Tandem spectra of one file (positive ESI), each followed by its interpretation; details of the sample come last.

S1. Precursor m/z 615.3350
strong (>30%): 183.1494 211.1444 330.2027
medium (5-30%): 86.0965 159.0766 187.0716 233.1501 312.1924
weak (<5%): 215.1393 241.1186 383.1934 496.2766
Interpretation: Main product ions: 330.2027 C15H28N3O5+, 211.1444 C11H19N2O2+, 183.1494 C10H19N2O+. C27H47N6O10+; most likely C27H46N6O10 as [M+H]+. No structure assigned. Confidence 0.99. Observed at 3.4 min.

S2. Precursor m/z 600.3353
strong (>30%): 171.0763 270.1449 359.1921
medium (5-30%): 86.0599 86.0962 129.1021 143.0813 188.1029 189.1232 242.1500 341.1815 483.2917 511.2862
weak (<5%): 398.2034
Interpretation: Peaks explained: 359.1921 C15H27N4O6+, 270.1449 C12H20N3O4+, 171.0763 C7H11N2O3+, 86.0962 C5H12N+. C26H46N7O9+; most likely C26H45N7O9 as [M+H]+. No structure assigned. Confidence 0.93. Observed at 3.4 min.

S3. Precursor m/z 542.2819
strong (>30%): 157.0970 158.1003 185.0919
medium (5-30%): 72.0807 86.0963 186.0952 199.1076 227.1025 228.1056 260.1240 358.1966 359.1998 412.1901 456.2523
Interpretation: Fragment formulas: 185.0919 C8H13N2O3+, 157.0970 C7H13N2O2+. C24H40N5O9+; most likely C24H39N5O9 as [M+H]+. No structure assigned. Class: Polypeptides. Confidence 0.94. Observed at 3.3 min.
Candidates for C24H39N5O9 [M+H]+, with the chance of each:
CC(C)CC(NC(=O)C(CCC(=O)O)NC(=O)C1CCCN1C(=O)C1CCCN1C(=O)C(N)CO)C(=O)O (in silico) (7%)
CCC(C)C(NC(=O)C(CCC(=O)O)NC(=O)C1CCCN1C(=O)C1CCCN1C(=O)C(N)CO)C(=O)O (in silico) (4%)
not listed (89%)

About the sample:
Organism: Burkholderia
Acquired on: Orbitrap ID-X
Medium: M9
Extract: XAD resin
Method: Orbitrap ID-X LC-MS/MS
Title: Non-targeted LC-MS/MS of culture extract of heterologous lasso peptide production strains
